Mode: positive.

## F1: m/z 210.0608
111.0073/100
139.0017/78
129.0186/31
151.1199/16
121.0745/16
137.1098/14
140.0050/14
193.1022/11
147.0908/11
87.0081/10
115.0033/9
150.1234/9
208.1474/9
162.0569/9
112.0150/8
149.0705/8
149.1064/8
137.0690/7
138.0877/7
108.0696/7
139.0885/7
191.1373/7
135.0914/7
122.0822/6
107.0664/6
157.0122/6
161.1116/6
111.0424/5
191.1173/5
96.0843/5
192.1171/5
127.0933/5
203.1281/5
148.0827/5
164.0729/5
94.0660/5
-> Composition C6H12NO7+; not identified further. (p = 0.99). Retention 0.5 min.
Peak assignments: 157.0122: C6H5O5+ loss of 2 H2O + NH3; 129.0186: C5H5O4+ loss of CH7NO3; 122.0822: C4H12NO3+ loss of C2O4; 115.0033: C4H3O4+ loss of C2H9NO3; 111.0073: C5H3O3+ loss of CH9NO4; 87.0081: C3H3O3+ loss of C3H9NO4

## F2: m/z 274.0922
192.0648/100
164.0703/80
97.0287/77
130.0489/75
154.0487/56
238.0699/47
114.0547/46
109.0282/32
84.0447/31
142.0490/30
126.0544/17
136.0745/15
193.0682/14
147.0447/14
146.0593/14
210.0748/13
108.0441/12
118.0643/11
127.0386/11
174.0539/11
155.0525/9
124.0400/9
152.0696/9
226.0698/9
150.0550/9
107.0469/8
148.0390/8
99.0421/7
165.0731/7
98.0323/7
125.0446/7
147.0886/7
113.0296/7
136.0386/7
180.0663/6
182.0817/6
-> Composition C11H16NO7+; not identified further. (p = 0.99). Retention 0.5 min.
Peak assignments: 238.0699: C11H12NO5+ loss of 2 H2O; 226.0698: C10H12NO5+ loss of CH4O2; 210.0748: C10H12NO4+ loss of CH2O2 + H2O; 192.0648: C10H10NO3+ loss of CH6O4; 182.0817: C9H12NO3+ loss of C2H4O4; 180.0663: C9H10NO3+ loss of C2H6O4; 174.0539: C10H8NO2+ loss of CH8O5; 164.0703: C9H10NO2+ loss of C2H6O5; 154.0487: C7H8NO3+ loss of C4H8O4; 152.0696: C8H10NO2+ loss of C3H6O5; 150.0550: C8H8NO2+ loss of C3H8O5; 148.0390: C8H6NO2+ loss of C3H10O5; 147.0447: C9H7O2+ loss of C2H9NO5; 146.0593: C9H8NO+ loss of C2H8O6; 142.0490: C6H8NO3+ loss of C5H8O4; 136.0745: C8H10NO+ loss of C3H6O6; 136.0386: C7H6NO2+ loss of C4H10O5; 130.0489: C5H8NO3+ loss of C6H8O4; 127.0386: C6H7O3+ loss of C5H9NO4; 126.0544: C6H8NO2+ loss of C5H8O5; 125.0446: C3H9O5+ loss of C8H7NO2; 124.0400: C6H6NO2+ loss of C5H10O5; 118.0643: C8H8N+ loss of C3H8O7; 114.0547: C5H8NO2+ loss of C6H8O5; 109.0282: C6H5O2+ loss of C5H11NO5; 108.0441: C6H6NO+ loss of C5H10O6; 97.0287: C5H5O2+ loss of C6H11NO5; 84.0447: C4H6NO+ loss of C7H10O6

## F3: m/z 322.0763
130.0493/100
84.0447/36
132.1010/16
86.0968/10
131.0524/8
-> Likely formula C11H15NO10 ([M+H]+, ion C11H16NO10+). (p = 0.97). Retention 0.5 min.
Peak assignments: 130.0493: C5H8NO3+ loss of C6H8O7; 86.0968: C5H12N+; 84.0447: C4H6NO+
Chance of each structure for C11H15NO10 [M+H]+: O=C(O)CCC(NC(=O)CC(O)(CC(=O)O)C(=O)O)C(=O)O, p=0.35; O=C(O)CCC(NC(=O)C(O)(CC(=O)O)CC(=O)O)C(=O)O, p=0.11; NC(CCC(=O)OC(=O)CC(O)(CC(=O)O)C(=O)O)C(=O)O, p=0.09; NC(CCC(=O)OC(CC(=O)O)(CC(=O)O)C(=O)O)C(=O)O, p=0.08; NC(CCC(=O)OC(C(=O)O)C(CC(=O)O)C(=O)O)C(=O)O, p=0.07; not listed, p=0.30

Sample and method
Organism or sample type: Solanum tuberosum
Acquired on: maXis Impact
Study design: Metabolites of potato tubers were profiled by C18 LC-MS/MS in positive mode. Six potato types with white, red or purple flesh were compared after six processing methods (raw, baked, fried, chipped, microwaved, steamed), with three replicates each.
Sample metadata: strain: Purple Majesty; material: potato tuber; treatment: Chips; flesh color: Purple; method: C18 reversed-phase, positive polarity, maXis Impact
Dataset: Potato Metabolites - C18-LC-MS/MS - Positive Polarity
Tags: Potato metabolites
